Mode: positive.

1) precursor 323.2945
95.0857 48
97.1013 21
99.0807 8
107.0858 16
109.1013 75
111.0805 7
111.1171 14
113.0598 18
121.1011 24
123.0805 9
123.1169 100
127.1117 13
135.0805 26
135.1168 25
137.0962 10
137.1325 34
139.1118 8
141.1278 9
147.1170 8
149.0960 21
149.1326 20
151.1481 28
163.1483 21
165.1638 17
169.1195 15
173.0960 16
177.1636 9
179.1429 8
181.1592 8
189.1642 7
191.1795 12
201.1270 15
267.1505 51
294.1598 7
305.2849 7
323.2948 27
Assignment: The ion is C21H39O2+. (p = 0.99). Retention 1133 s.
Peaks: 323.2948 = C21H39O2+ precursor | 305.2849 = C21H37O+ (loss of H2O) | 191.1795 = C14H23+ | 181.1592 = C12H21O+ | 179.1429 = C12H19O+ | 177.1636 = C13H21+ | 165.1638 = C12H21+ | 163.1483 = C12H19+ | 151.1481 = C11H19+ | 149.1326 = C11H17+ | 149.0960 = C10H13O+ | 147.1170 = C11H15+ | 141.1278 = C9H17O+ | 139.1118 = C9H15O+ | 137.1325 = C10H17+ | 137.0962 = C9H13O+ | 135.1168 = C10H15+ | 135.0805 = C9H11O+ | 127.1117 = C8H15O+ | 123.1169 = C9H15+ | 123.0805 = C8H11O+ | 121.1011 = C9H13+ | 113.0598 = C6H9O2+ | 111.1171 = C8H15+ | 111.0805 = C7H11O+ | 109.1013 = C8H13+ | 107.0858 = C8H11+ | 99.0807 = C6H11O+ | 97.1013 = C7H13+ | 95.0857 = C7H11+

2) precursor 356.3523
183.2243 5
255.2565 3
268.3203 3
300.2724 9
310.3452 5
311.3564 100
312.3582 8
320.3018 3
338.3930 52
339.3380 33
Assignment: The ion is C22H46NO2+. Likely class: Carboxylic acids and derivatives. (p = 0.94). Retention 1169 s.
Ranked candidates for C22H45NO2 [M+H]+: 0.15 2-(hexylamino)hexadecanoic acid, CCCCCCCCCCCCCCC(NCCCCCC)C(=O)O | 0.07 2-(hexadecylamino)hexanoic acid, CCCCCCCCCCCCCCCCNC(CCCC)C(=O)O | 0.78 none of these
Peaks: 310.3452 = C21H44N+ (loss of CH2O2)

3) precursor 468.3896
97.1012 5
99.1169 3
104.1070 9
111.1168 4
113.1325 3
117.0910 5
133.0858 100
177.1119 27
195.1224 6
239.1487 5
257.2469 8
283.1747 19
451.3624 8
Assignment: Likely formula C24H50O7 ([M+NH4]+, ion C24H54NO7+). Likely class: Organooxygen compounds. (p = 1.00). Retention 1180 s.
Ranked candidates for C24H50O7 [M+NH4]+: 0.55 Hexaethylene glycol monododecyl ether, CCCCCCCCCCCCOCCOCCOCCOCCOCCOCCO | 0.45 none of these
Peaks: 451.3624 = C24H51O7+ (loss of NH3) | 283.1747 = C12H27O7+ | 257.2469 = C16H33O2+ | 239.1487 = C10H23O6+ | 195.1224 = C8H19O5+ | 117.0910 = C6H13O2+ | 111.1168 = C8H15+ | 97.1012 = C7H13+

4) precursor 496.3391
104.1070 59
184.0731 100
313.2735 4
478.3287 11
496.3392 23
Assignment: Lipid: LPC 16:0 (C24H50NO7P, [M+H]+). Retention 1185 s.
Peaks: 496.3392 = C24H51NO7P+ precursor | 478.3287 = C24H49NO6P+ (loss of H2O) | 184.0731 = C5H15NO4P+ | 104.1070 = C5H14NO+

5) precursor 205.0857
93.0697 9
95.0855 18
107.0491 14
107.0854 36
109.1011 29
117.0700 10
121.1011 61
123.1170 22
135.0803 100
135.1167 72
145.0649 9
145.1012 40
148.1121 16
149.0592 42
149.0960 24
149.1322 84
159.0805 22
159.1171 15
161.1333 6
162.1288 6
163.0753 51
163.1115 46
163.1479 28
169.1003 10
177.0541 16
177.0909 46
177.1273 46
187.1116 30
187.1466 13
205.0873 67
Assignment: The ion is C12H13O3+. (p = 0.94). Retention 1187 s.
Peaks: 205.0873 = C12H13O3+ precursor | 177.0909 = C11H13O2+ (loss of CO) | 177.0541 = C10H9O3+ (loss of C2H4) | 163.0753 = C10H11O2+ (loss of C2H2O) | 159.0805 = C11H11O+ (loss of CH2O2) | 149.0960 = C10H13O+ (loss of C2O2) | 149.0592 = C9H9O2+ (loss of C3H4O) | 145.0649 = C10H9O+ (loss of C2H4O2) | 135.0803 = C9H11O+ (loss of C3H2O2) | 121.1011 = C9H13+ (loss of C3O3) | 117.0700 = C9H9+ (loss of C3H4O3) | 107.0854 = C8H11+ (loss of C4H2O3) | 107.0491 = C7H7O+ (loss of C5H6O2) | 93.0697 = C7H9+

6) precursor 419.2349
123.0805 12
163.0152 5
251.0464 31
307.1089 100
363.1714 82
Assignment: Likely formula C24H35O4P ([M+H]+, ion C24H36O4P+). Likely class: Organic phosphoric acids and derivatives. (p = 0.96). Retention 1193 s.
Peaks: 363.1714 = C20H28O4P+ (loss of C4H8) | 307.1089 = C16H20O4P+ | 251.0464 = C12H12O4P+ | 163.0152 = C5H8O4P+ | 123.0805 = C8H11O+

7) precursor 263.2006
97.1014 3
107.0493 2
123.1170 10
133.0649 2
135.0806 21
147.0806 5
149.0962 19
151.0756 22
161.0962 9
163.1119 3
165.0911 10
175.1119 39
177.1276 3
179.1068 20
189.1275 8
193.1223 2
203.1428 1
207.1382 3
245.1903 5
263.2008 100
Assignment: The ion is C17H27O2+. (p = 0.99). Retention 1196 s.
Peaks: 263.2008 = C17H27O2+ precursor | 245.1903 = C17H25O+ (loss of H2O) | 207.1382 = C13H19O2+ (loss of C4H8) | 193.1223 = C12H17O2+ (loss of C5H10) | 189.1275 = C13H17O+ (loss of C4H10O) | 179.1068 = C11H15O2+ (loss of C6H12) | 177.1276 = C12H17O+ (loss of C5H10O) | 175.1119 = C12H15O+ (loss of C5H12O) | 165.0911 = C10H13O2+ (loss of C7H14) | 163.1119 = C11H15O+ | 161.0962 = C11H13O+ | 151.0756 = C9H11O2+ | 149.0962 = C10H13O+ | 147.0806 = C10H11O+ | 135.0806 = C9H11O+ | 133.0649 = C9H9O+ | 123.1170 = C9H15+ | 107.0493 = C7H7O+ | 97.1014 = C7H13+

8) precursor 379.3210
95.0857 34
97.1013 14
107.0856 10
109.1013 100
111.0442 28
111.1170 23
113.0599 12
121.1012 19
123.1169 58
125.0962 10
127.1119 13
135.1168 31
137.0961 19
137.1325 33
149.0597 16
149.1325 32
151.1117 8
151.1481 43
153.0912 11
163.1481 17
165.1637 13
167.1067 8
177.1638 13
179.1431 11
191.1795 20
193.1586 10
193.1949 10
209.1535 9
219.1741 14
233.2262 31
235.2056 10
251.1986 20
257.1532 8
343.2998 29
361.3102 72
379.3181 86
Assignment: The ion is C24H43O3+. (p = 0.98). Retention 1201 s.
Peaks: 379.3181 = C24H43O3+ precursor | 361.3102 = C24H41O2+ (loss of H2O) | 343.2998 = C24H39O+ (loss of 2 H2O) | 235.2056 = C16H27O+ | 233.2262 = C17H29+ | 219.1741 = C15H23O+ | 209.1535 = C13H21O2+ | 193.1949 = C14H25+ | 193.1586 = C13H21O+ | 191.1795 = C14H23+ | 179.1431 = C12H19O+ | 177.1638 = C13H21+ | 167.1067 = C10H15O2+ | 165.1637 = C12H21+ | 163.1481 = C12H19+ | 153.0912 = C9H13O2+ | 151.1481 = C11H19+ | 151.1117 = C10H15O+ | 149.1325 = C11H17+ | 149.0597 = C9H9O2+ | 137.1325 = C10H17+ | 137.0961 = C9H13O+ | 135.1168 = C10H15+ | 127.1119 = C8H15O+ | 125.0962 = C8H13O+ | 123.1169 = C9H15+ | 121.1012 = C9H13+ | 113.0599 = C6H9O2+ | 111.1170 = C8H15+ | 111.0442 = C6H7O2+ | 109.1013 = C8H13+ | 107.0856 = C8H11+ | 97.1013 = C7H13+ | 95.0857 = C7H11+

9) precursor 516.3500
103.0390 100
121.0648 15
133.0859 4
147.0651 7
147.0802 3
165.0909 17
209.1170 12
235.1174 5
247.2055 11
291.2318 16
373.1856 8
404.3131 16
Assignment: Likely formula C27H46O8 ([M+NH4]+, ion C27H50NO8+). (p = 0.94). Retention 1202 s.
Ranked candidates for C27H46O8 [M+NH4]+: 0.32 CCCCCCCCCc1ccc(OCCOCCOCCOCCOCCOCC(=O)O)cc1 | 0.06 CCCCCCC(C)(C)c1ccc(OCCOCCOCCOCCOCCOCC(=O)O)cc1 (in silico) | 0.04 CCC(C)CCC(CC)c1ccc(OCCOCCOCCOCCOCCOCC(=O)O)cc1 | 0.58 none of these
Peaks: 373.1856 = C18H29O8+ | 291.2318 = C19H31O2+ | 247.2055 = C17H27O+ | 235.1174 = C10H19O6+ | 209.1170 = C12H17O3+ | 165.0909 = C10H13O2+ | 147.0651 = C6H11O4+ | 121.0648 = C8H9O+ | 103.0390 = C4H7O3+

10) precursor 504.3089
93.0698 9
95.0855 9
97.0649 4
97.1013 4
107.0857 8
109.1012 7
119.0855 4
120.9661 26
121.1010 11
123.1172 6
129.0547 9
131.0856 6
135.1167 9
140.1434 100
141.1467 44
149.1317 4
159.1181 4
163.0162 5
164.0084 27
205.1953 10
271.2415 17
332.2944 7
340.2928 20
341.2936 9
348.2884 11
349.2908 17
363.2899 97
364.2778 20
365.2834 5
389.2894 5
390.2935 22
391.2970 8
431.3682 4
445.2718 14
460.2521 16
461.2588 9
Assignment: lysophosphatidylethanolamine; LPE 20:3; C25H46NO7P; [M+H]+. Retention 1230 s.
Peaks: 445.2718 = C23H42O6P+ (loss of C2H5NO) | 363.2899 = C23H39O3+ | 348.2884 = C22H38NO2+ | 332.2944 = C22H38NO+ | 271.2415 = C20H31+ | 205.1953 = C15H25+ | 163.0162 = C5H8O4P+ | 149.1317 = C11H17+ | 140.1434 = C9H18N+ | 135.1167 = C10H15+ | 131.0856 = C10H11+ | 129.0547 = C6H9O3+ | 123.1172 = C9H15+ | 121.1010 = C9H13+ | 109.1012 = C8H13+ | 107.0857 = C8H11+ | 97.1013 = C7H13+ | 97.0649 = C6H9O+ | 95.0855 = C7H11+ | 93.0698 = C7H9+

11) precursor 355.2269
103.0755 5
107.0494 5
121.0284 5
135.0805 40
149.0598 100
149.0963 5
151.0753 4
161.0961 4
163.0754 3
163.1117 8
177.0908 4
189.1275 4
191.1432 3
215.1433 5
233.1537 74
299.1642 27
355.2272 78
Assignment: The ion is C23H31O3+. (p = 0.99). Retention 1234 s.
Peaks: 355.2272 = C23H31O3+ precursor | 299.1642 = C19H23O3+ (loss of C4H8) | 233.1537 = C15H21O2+ | 215.1433 = C15H19O+ | 163.1117 = C11H15O+ | 161.0961 = C11H13O+ | 151.0753 = C9H11O2+ | 149.0963 = C10H13O+ | 149.0598 = C9H9O2+ | 135.0805 = C9H11O+ | 121.0284 = C7H5O2+ | 107.0494 = C7H7O+ | 103.0755 = C5H11O2+

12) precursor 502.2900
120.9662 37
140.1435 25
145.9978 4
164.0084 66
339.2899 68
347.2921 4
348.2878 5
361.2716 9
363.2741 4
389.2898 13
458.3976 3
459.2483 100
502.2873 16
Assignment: C23H46NO7P, [M+Na]+: LPE 18:1 or an isomer (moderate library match). Compound class: lysophosphatidylethanolamine. Retention 1236 s.
Peaks: 502.2873 = C23H46NNaO7P+ precursor | 459.2483 = C21H41NaO7P+ (loss of C2H5N) | 361.2716 = C21H38NaO3+ | 339.2899 = C21H39O3+ | 164.0084 = C2H8NNaO4P+ | 145.9978 = C2H6NNaO3P+

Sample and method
Species: Homo sapiens
MS platform: LTQ Orbitrap Velos
Study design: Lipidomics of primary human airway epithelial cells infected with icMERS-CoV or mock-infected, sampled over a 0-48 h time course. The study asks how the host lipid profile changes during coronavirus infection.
Sample: method: lipidomics LC-MS/MS positive mode, HSS T3 column, LTQ Orbitrap Velos; material: primary human airway epithelial cells; treatment: icMERS-CoV infection; time: 36 h
Title: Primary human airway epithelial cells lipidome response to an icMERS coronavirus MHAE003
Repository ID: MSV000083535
